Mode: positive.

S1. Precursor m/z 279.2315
67.0543,2292[C5H7+]  71.0856,1781[C5H11+]  81.0699,4207[C6H9+ loss of C12H22O2]  95.0855,3677[C7H11+ loss of C11H20O2]  99.0804,2788[C6H11O+ loss of C12H20O]  109.1012,1919[C8H13+ loss of C10H18O2]  121.1011,646[C9H13+ loss of C9H18O2]  123.1168,1389[C9H15+ loss of C9H16O2]  135.1168,727[C10H15+ loss of C8H16O2]  137.1325,1643[C10H17+ loss of C8H14O2]
147.1168,1641[C11H15+ loss of C7H16O2]  163.1480,829[C12H19+ loss of C6H12O2]  165.1274,995[C11H17O+ loss of C7H14O]  173.1323,778  209.1535,621[C13H21O2+ loss of C5H10]  243.2105,817[C18H27+ loss of 2 H2O]  261.2211,1748[C18H29O+ loss of H2O]  279.2315,10000[precursor]
Best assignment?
Composition C18H31O2+; not identified further. Estimated probability 1.00. Eluted at 13.5 min.

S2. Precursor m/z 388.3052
57.0702,112  60.0446,434[C2H6NO+]  60.0810,964[C3H10N+]  85.0284,5264[C4H5O2+]  95.0856,106  103.0389,276[C4H7O3+]  132.0655,136  144.1020,236[C7H14NO2+]  145.0496,1130[C6H9O4+]  184.0734,647[C9H12O4+•]
191.1792,209  209.1901,217[C14H25O+ loss of C7H17NO4]  269.2667,156  311.2214,425[C18H31O4+ loss of C3H11NO]  312.2531,201  329.2312,226[C18H33O5+ loss of C3H9N]  388.3053,10000[precursor]
Identity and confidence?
acylcarnitine; CAR 14:0;O; C21H41NO5; [M+H]+. Eluted at 13.5 min.

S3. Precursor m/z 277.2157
67.0544,813[C5H7+]  71.0855,670[C5H11+]  79.0541,575[C6H7+ loss of C12H22O2]  81.0698,853[C6H9+ loss of C12H20O2]  93.0698,1276[C7H9+ loss of C11H20O2]  95.0853,784[C7H11+ loss of C11H18O2]  99.0804,642[C6H11O+ loss of C12H18O]  107.0855,912[C8H11+ loss of C10H18O2]  109.1012,627[C8H13+ loss of C10H16O2]  121.1010,967[C9H13+ loss of C9H16O2]
135.1168,1407[C10H15+ loss of C8H14O2]  147.1167,811[C11H15+ loss of C7H14O2]  149.1324,1030[C11H17+ loss of C7H12O2]  163.1116,698[C11H15O+ loss of C7H14O]  165.1273,553[C11H17O+ loss of C7H12O]  241.1938,520  259.2054,1310[C18H27O+ loss of H2O]  277.2158,10000[precursor]
Best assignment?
Composition C18H29O2+; not identified further. Likely class: Fatty Acyls. Estimated probability 1.00. Eluted at 13.1 min.

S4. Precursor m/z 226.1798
67.0543,296[C5H7+ loss of C8H17NO2]  81.0699,1075[C6H9+ loss of C7H15NO2]  83.0855,1005[C6H11+ loss of C7H13NO2]  93.0698,288[C7H9+ loss of C6H15NO2]  95.0855,845[C7H11+ loss of C6H13NO2]  97.0648,332[C6H9O+ loss of C7H15NO]  97.1012,668[C7H13+ loss of C6H11NO2]  107.0855,682[C8H11+ loss of C5H13NO2]  111.0805,333[C7H11O+ loss of C6H13NO]  121.1012,584[C9H13+ loss of C4H11NO2]
124.1120,358[C8H14N+ loss of C5H10O2]  163.1481,2194[C12H19+ loss of CH5NO2]  173.1325,538[C13H17+ loss of 2 H2O + NH3]  180.1746,4150[C12H22N+ loss of CH2O2]  181.1586,960[C12H21O+ loss of CH3NO]  198.1852,1085[C12H24NO+ loss of CO]  208.1690,339[C13H22NO+ loss of H2O]  226.1799,10000[precursor]
What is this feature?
Composition C13H24NO2+; not identified further. Estimated probability 1.00. Eluted at 13.0 min.

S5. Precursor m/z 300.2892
57.0702,488[C4H9+]  62.0603,4856[C2H8NO+]  69.0699,432[C5H9+]  71.0855,405[C5H11+]  76.0393,370  83.0856,472[C6H11+]  85.1012,237  97.1012,464[C7H13+]  111.1169,286  282.2799,1283[C18H36NO+ loss of H2O]
282.3149,10000  283.2628,3865[C18H35O2+ loss of NH3]  300.2893,1025[precursor]
Identity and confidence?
Fragments are those of a N-acylethanolamine. Mass fits NAE 16:0, C18H37NO2, as [M+H]+. Eluted at 13.8 min.

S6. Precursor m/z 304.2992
58.0653,362[C3H8N+]  60.0447,91  91.0541,1383[C7H7+]  212.2371,1166[C14H30N+ loss of C7H8]  286.3010,231  304.2996,10000[precursor]
Annotation?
Benzododecinium, CCCCCCCCCCCC[N+](C)(C)Cc1ccccc1 or a close isomer (C21H38N, [M]+). Likely class: Benzene and substituted derivatives. Estimated probability 0.96. Eluted at 13.6 min.
Candidates for C21H38N [M]+, with the chance of each: Benzododecinium, CCCCCCCCCCCC[N+](C)(C)Cc1ccccc1: 0.96; none of these: 0.04

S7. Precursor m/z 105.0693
53.0389,282[C4H5+ loss of C4H4]  79.0542,1665[C6H7+ loss of C2H2]  95.0491,457  103.0542,1005  105.0698,10000[precursor]
What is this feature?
Composition C8H9+; not identified further. Estimated probability 1.00. Eluted at 13.8 min.

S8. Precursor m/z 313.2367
57.0702,1603[C4H9+]  69.0702,740[C5H9+]  71.0855,840[C5H11+]  81.0699,1187[C6H9+]  83.0854,988[C6H11+]  85.1010,4756[C6H13+]  91.0541,1389[C7H7+]  93.0701,613[C7H9+]  95.0855,1689[C7H11+]  99.0808,673[C6H11O+]
113.0960,10000[C7H13O+]  121.1014,1488[C9H13+ loss of C9H20O4]  149.0966,859[C10H13O+ loss of C8H20O3]  161.1322,707[C12H17+ loss of C6H16O4]  165.1269,889[C11H17O+ loss of C7H16O3]  259.2091,641  277.2163,2281[C18H29O2+ loss of 2 H2O]  295.2289,2754
Identity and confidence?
Composition C18H33O4+; not identified further. Estimated probability 0.98. Eluted at 12.8 min.
Candidates for C18H32O4 [M+H]+, with the chance of each: 10,12-dioxooctadecanoic acid, CCCCCCC(=O)CC(=O)CCCCCCCCC(=O)O: 0.11; none of these: 0.89

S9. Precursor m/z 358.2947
57.0701,213  60.0446,342  60.0810,1241[C3H10N+]  71.0856,246  85.0284,8945[C4H5O2+]  85.1011,218  144.1018,269  197.1899,283  281.2665,238  299.2216,1993[C17H31O4+ loss of C3H9N]
299.2724,231  317.2877,918  358.2948,10000[precursor]
What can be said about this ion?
[M+H]+ of CAR 13:0, C20H39NO4 (rule-based lipid annotation). Eluted at 13.5 min.

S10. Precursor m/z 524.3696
86.0963,640[C5H12N+]  104.1069,7222[C5H14NO+]  184.0733,10000[C5H15NO4P+]  506.3599,1016[C26H53NO6P+ loss of H2O]  524.3721,3550[precursor]
Annotation?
LPC 18:0, C26H54NO7P, [M+H]+; lysophosphatidylcholine by its class-specific fragments. Branching and the place of the chain on the backbone are not determined. Eluted at 12.9 min.

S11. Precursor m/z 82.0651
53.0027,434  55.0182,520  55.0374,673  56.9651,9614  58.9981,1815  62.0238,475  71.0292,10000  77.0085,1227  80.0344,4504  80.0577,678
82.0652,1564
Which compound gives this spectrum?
No confident match or formula. Eluted at 12.9 min.

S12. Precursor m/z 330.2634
57.0701,311  60.0811,1173[C3H10N+]  71.0856,377[C5H11+]  85.0284,8740[C4H5O2+]  85.1012,464[C6H13+]  144.1020,208  184.0732,230  187.1685,252  270.2427,843[C16H32NO2+ loss of C2H4O2]  271.1903,2612[C15H27O4+ loss of C3H9N]
330.2633,10000[precursor]
Annotation?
CAR 11:0, C18H35NO4, [M+H]+; acylcarnitine by its class-specific fragments. Eluted at 13.3 min.

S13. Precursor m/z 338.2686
60.0446,565[C2H6NO+]  67.0543,579[C5H7+]  81.0698,1049[C6H9+]  95.0855,1118[C7H11+]  100.1120,1686[C6H14N+]  109.1012,510[C8H13+]  123.1167,372[C9H15+]  135.1168,220[C10H15+]  137.1325,468[C10H17+]  142.1226,872[C8H16NO+ loss of C12H20O2]
172.1335,184[C9H18NO2+ loss of C11H18O]  173.1325,232[C13H17+ loss of C7H19NO3]  209.1529,179[C13H21O2+ loss of C7H15NO]  261.2206,363[C18H29O+ loss of C2H7NO2]  278.2472,295[C18H32NO+ loss of C2H4O2]  279.2314,1077[C18H31O2+ loss of C2H5NO]  296.2581,1387[C18H34NO2+ loss of C2H2O]  338.2685,10000[precursor]
Annotation?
Composition C20H36NO3+; not identified further. Estimated probability 1.00. Eluted at 13.4 min.

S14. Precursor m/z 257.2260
67.0542,109[C5H7+ loss of C14H22]  81.0698,169[C6H9+ loss of C13H20]  83.0855,378[C6H11+ loss of C13H18]  93.0696,114[C7H9+ loss of C12H20]  95.0855,520[C7H11+ loss of C12H18]  107.0854,228[C8H11+ loss of C11H18]  109.1010,417[C8H13+ loss of C11H16]  121.1010,515[C9H13+ loss of C10H16]  123.1165,206[C9H15+ loss of C10H14]  133.1013,220[C10H13+ loss of C9H16]
135.1166,628[C10H15+ loss of C9H14]  147.1167,1304[C11H15+ loss of C8H14]  149.1328,568[C11H17+ loss of C8H12]  161.1323,1185[C12H17+ loss of C7H12]  163.1479,200[C12H19+ loss of C7H10]  175.1478,916[C13H19+ loss of C6H10]  201.1641,186[C15H21+ loss of C4H8]  257.2260,10000[precursor]
Which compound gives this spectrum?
Composition C19H29+; not identified further. Likely class: Steroids and steroid derivatives. Estimated probability 1.00. Eluted at 13.2 min.
Candidates, with the chance of each: Androstane-3,17-diol, CC12CCC3C(CCC4CC(O)CCC43C)C1CCC2O as [M+H-2H2O]+: 0.14; CC12CCCC1C1CC=C3CC(O)CCC3(C)C1CC2 as [M+H-H2O]+: 0.09; CC12CCCC=C1CCC1C2CCC2(C)C(O)CCC12 as [M+H-H2O]+: 0.09; none of these: 0.68

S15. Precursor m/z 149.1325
55.0182,91  55.0546,202[C4H7+ loss of C7H10]  65.0386,180[C5H5+ loss of C6H12]  67.0544,1003[C5H7+ loss of C6H10]  69.0699,512[C5H9+ loss of C6H8]  79.0542,970[C6H7+ loss of C5H10]  81.0699,2493[C6H9+ loss of C5H8]  83.0855,295[C6H11+ loss of C5H6]  91.0540,177[C7H7+ loss of C4H10]  93.0699,2659[C7H9+ loss of C4H8]
95.0854,369[C7H11+ loss of C4H6]  105.0336,101  107.0855,2454[C8H11+ loss of C3H6]  121.0284,809  121.0366,106  121.1011,1288[C9H13+ loss of C2H4]  131.0860,127  149.1325,10000[precursor]
Annotation?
Composition C11H17+; not identified further. Estimated probability 1.00. Eluted at 13.2 min.

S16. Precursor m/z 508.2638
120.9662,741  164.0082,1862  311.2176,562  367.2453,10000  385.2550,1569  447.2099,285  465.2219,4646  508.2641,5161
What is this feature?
No annotation. Eluted at 12.4 min.

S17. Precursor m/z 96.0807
55.0546,10000[C4H7+ loss of C2H3N]  68.0497,1513[C4H6N+ loss of C2H4]  72.0279,1550  96.0808,3676[precursor]
What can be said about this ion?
Composition C6H10N+; not identified further. Estimated probability 0.99. Eluted at 12.6 min.

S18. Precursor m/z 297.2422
67.0544,1481[C5H7+]  69.0700,1373[C5H9+]  71.0856,7100[C5H11+]  81.0699,3228[C6H9+]  95.0855,2903[C7H11+]  97.1012,1841[C7H13+]  99.0805,10000[C6H11O+ loss of C12H22O2]  107.0855,1383[C8H11+ loss of C10H22O3]  109.1013,1709[C8H13+ loss of C10H20O3]  125.0961,3037[C8H13O+ loss of C10H20O2]
147.1168,3081[C11H15+ loss of C7H18O3]  163.1483,2764[C12H19+ loss of C6H14O3]  165.1274,2062[C11H17O+ loss of C7H16O2]  189.1120,2781  243.2107,1405[C18H27+ loss of 3 H2O]  261.2212,2913[C18H29O+ loss of 2 H2O]  279.2315,8945[C18H31O2+ loss of H2O]  297.2388,1655[precursor]
Which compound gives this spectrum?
Composition C18H33O3+; not identified further. Estimated probability 1.00. Eluted at 13.5 min.

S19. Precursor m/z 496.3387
60.0811,208  62.0604,532[C2H8NO+]  83.0854,243  86.0962,693[C5H12N+]  95.0856,232  97.1014,244  104.1070,7168[C5H14NO+]  155.0102,591[C3H8O5P+]  184.0734,10000[C5H15NO4P+]  245.2265,321
263.2368,1220[C18H31O+]  281.2471,252  299.2575,627[C18H35O3+ loss of C6H16NO4P]  355.2837,559[C21H39O4+ loss of C3H12NO3P]  361.2155,240  435.2499,1919  478.3310,917  496.3408,2932[precursor]
What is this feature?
LPC 16:0, C24H50NO7P, [M+H]+; lysophosphatidylcholine by its class-specific fragments. Branching and the place of the chain on the backbone are not determined. Eluted at 13.3 min.

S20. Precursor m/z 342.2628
57.0702,292  60.0446,486[C2H6NO+]  60.0811,945[C3H10N+]  69.0699,312  83.0855,360  85.0284,9214[C4H5O2+]  86.0964,328  97.1013,441[C7H13+]  181.1585,2369[C12H21O+ loss of C7H15NO3]  184.0730,1707[C9H12O4+•]
199.1691,1907[C12H23O2+ loss of C7H13NO2]  240.2320,550[C15H30NO+ loss of C4H6O3]  262.2530,783[C18H32N+ loss of CH4O4]  280.2631,383[C18H34NO+ loss of CH2O3]  283.1901,6016[C16H27O4+ loss of C3H9N]  306.2788,275  324.2890,684  342.2636,10000[precursor]
Which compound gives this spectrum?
acylcarnitine; CAR 12:1; C19H35NO4; [M+H]+. Eluted at 13.4 min.

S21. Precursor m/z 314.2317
60.0810,713[C3H10N+]  69.0701,237  73.0284,218  85.0284,7681[C4H5O2+]  135.1167,188[C10H15+ loss of C7H17NO4]  144.1023,325  153.1273,1267[C10H17O+ loss of C7H15NO3]  157.0496,1140  171.1381,318  255.1590,3831[C14H23O4+ loss of C3H9N]
314.2323,10000[precursor]
Annotation?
C17H32NO4, seen as [M]+: CAR 10:1. Double-bond position and branching are not determined. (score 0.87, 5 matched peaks). Eluted at 12.6 min.

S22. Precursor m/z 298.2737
56.0498,617[C3H6N+]  60.0447,2092[C2H6NO+]  67.0544,657[C5H7+]  69.0700,624[C5H9+]  71.0856,1442[C5H11+]  72.0445,3882[C3H6NO+]  81.0699,1123[C6H9+]  95.0855,903[C7H11+]  99.0805,2073[C6H11O+ loss of C12H25NO]  100.0838,1122
109.1013,660[C8H13+ loss of C10H23NO2]  125.0961,587[C8H13O+ loss of C10H23NO]  250.2528,782[C17H32N+ loss of CH4O2]  262.2245,997  262.2529,631[C18H32N+ loss of 2 H2O]  280.2347,2642  280.2635,10000[C18H34NO+ loss of H2O]  298.2741,3350[precursor]
Best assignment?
Composition C18H36NO2+; not identified further. Estimated probability 0.99. Eluted at 13.5 min.

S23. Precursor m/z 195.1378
67.0543,2003[C5H7+ loss of C7H12O2]  81.0334,1255[C5H5O+ loss of C7H14O]  81.0699,5044[C6H9+ loss of C6H10O2]  83.0853,874[C6H11+ loss of C6H8O2]  91.0541,1099[C7H7+ loss of C5H12O2]  93.0697,2642[C7H9+ loss of C5H10O2]  95.0856,2062[C7H11+ loss of C5H8O2]  97.0647,1058[C6H9O+ loss of C6H10O]  107.0855,1177[C8H11+ loss of C4H8O2]  117.0697,896[C9H9+ loss of C3H10O2]
121.0646,1146[C8H9O+ loss of C4H10O]  131.0856,1007[C10H11+ loss of C2H8O2]  133.1010,3418[C10H13+ loss of C2H6O2]  135.1167,4563[C10H15+ loss of C2H4O2]  149.1324,3098[C11H17+ loss of CH2O2]  159.1171,2181[C12H15+ loss of 2 H2O]  177.1269,2705[C12H17O+ loss of H2O]  195.1376,10000[precursor]
What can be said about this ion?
Composition C12H19O2+; not identified further. Estimated probability 1.00. Eluted at 13.1 min.

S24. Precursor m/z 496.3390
60.0810,273  86.0964,853[C5H12N+]  104.1070,7275[C5H14NO+]  124.9997,202  184.0733,10000[C5H15NO4P+]  313.2744,220  337.2726,300  478.3328,768  496.3386,2573[precursor]
What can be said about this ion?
LPC 16:0, C24H50NO7P, [M+H]+; lysophosphatidylcholine by its class-specific fragments. Eluted at 13.6 min.

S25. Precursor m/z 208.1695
57.0700,1370[C4H9+ loss of C9H13NO]  67.0544,1133[C5H7+ loss of C8H15NO]  69.0699,870[C5H9+ loss of C8H13NO]  71.0856,968[C5H11+ loss of C8H11NO]  79.0541,1343[C6H7+ loss of C7H15NO]  81.0698,1965[C6H9+ loss of C7H13NO]  82.0652,912[C5H8N+ loss of C8H14O]  93.0698,1486[C7H9+ loss of C6H13NO]  95.0854,1884[C7H11+ loss of C6H11NO]  96.0807,1820[C6H10N+ loss of C7H12O]
107.0854,2360[C8H11+ loss of C5H11NO]  110.0963,2174[C7H12N+ loss of C6H10O]  121.1010,1396[C9H13+ loss of C4H9NO]  124.1119,3069[C8H14N+ loss of C5H8O]  138.1275,2338[C9H16N+ loss of C4H6O]  180.1745,10000[C12H22N+ loss of CO]  190.1588,1013[C13H20N+ loss of H2O]  208.1687,1094[precursor]
What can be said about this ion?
Composition C13H22NO+; not identified further. Estimated probability 0.97. Eluted at 13.0 min.

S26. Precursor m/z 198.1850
55.0545,867[C4H7+ loss of C8H17NO]  57.0702,676[C4H9+ loss of C8H15NO]  69.0699,959[C5H9+ loss of C7H15NO]  81.0698,1194[C6H9+ loss of C6H15NO]  83.0854,3091[C6H11+ loss of C6H13NO]  95.0854,900[C7H11+ loss of C5H13NO]  97.0648,953[C6H9O+ loss of C6H15N]  97.1011,2008[C7H13+ loss of C5H11NO]  100.0757,1309[C5H10NO+ loss of C7H14]  107.0855,1007[C8H11+ loss of C4H13NO]
111.0804,1008[C7H11O+ loss of C5H13N]  114.0913,1306[C6H12NO+ loss of C6H12]  121.1011,787[C9H13+ loss of C3H11NO]  125.0960,851[C8H13O+ loss of C4H11N]  128.1070,853[C7H14NO+ loss of C5H10]  163.1481,6470[C12H19+ loss of H2O + NH3]  181.1585,4321[C12H21O+ loss of NH3]  198.1851,10000[precursor]
Best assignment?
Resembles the [M+H-H2O]+ spectrum of 12-Hydroxy lauric acid (O=C(O)CCCCCCCCCCCO, m/z 199.1693); the precursor differs by +HN -O. 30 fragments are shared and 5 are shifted. Ion formula C12H24NO+. Probably O replaced by NH (such as acid to amide); the site is not known. Eluted at 13.0 min.

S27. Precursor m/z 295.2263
67.0543,1372[C5H7+]  81.0699,2603[C6H9+]  83.0855,1923[C6H11+]  85.0647,1510[C5H9O+]  93.0696,1392[C7H9+]  95.0855,1765[C7H11+]  97.0648,2712[C6H9O+ loss of C12H22O2]  99.0805,1556[C6H11O+ loss of C12H20O2]  109.1010,1247[C8H13+ loss of C10H18O3]  121.1012,1581[C9H13+ loss of C9H18O3]
123.0802,1482[C8H11O+ loss of C10H20O2]  135.1167,1643[C10H15+ loss of C8H16O3]  147.1172,1422[C11H15+ loss of C7H16O3]  151.1115,1332[C10H15O+ loss of C8H16O2]  249.2209,1464[C17H29O+ loss of CH2O2]  259.2061,1638[C18H27O+ loss of 2 H2O]  277.2158,8799[C18H29O2+ loss of H2O]  295.2270,10000[precursor]
Identity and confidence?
Composition C18H31O3+; not identified further. Estimated probability 1.00. Eluted at 12.8 min.

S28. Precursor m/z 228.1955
55.0545,1237[C4H7+ loss of C9H19NO2]  67.0543,1965[C5H7+ loss of C8H19NO2]  69.0700,1685[C5H9+ loss of C8H17NO2]  81.0698,3501[C6H9+ loss of C7H17NO2]  83.0855,4985[C6H11+ loss of C7H15NO2]  95.0855,8501[C7H11+ loss of C6H15NO2]  97.1012,3291[C7H13+ loss of C6H13NO2]  109.1012,7036[C8H13+ loss of C5H13NO2]  111.0803,1370[C7H11O+ loss of C6H15NO]  119.0855,1545[C9H11+ loss of C4H15NO2]
133.1010,2051[C10H13+ loss of C3H13NO2]  137.0960,1321  151.1479,1914[C11H19+ loss of C2H7NO2]  175.1480,10000[C13H19+ loss of 2 H2O + NH3]  193.1586,5024[C13H21O+ loss of H2O + NH3]  210.1851,1343[C13H24NO+ loss of H2O]  211.1693,1722[C13H23O2+ loss of NH3]  228.1962,2998[precursor]
Which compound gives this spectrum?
Composition C13H26NO2+; not identified further. Likely class: Fatty Acyls. Estimated probability 1.00. Eluted at 13.6 min.

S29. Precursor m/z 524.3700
86.0964,788[C5H12N+]  104.1070,6787[C5H14NO+]  184.0734,10000[C5H15NO4P+]  341.3044,219  348.0938,4307  506.3608,869[C26H53NO6P+ loss of H2O]  524.3728,2976[precursor]
Identity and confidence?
lysophosphatidylcholine; LPC 18:0; C26H54NO7P; [M+H]+. Branching and the place of the chain on the backbone are not determined. Eluted at 12.5 min.

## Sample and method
Species: Homo sapiens
Preparation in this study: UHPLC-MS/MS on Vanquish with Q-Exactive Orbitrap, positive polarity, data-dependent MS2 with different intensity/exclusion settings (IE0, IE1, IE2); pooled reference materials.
Material: vaginal fluid
Method: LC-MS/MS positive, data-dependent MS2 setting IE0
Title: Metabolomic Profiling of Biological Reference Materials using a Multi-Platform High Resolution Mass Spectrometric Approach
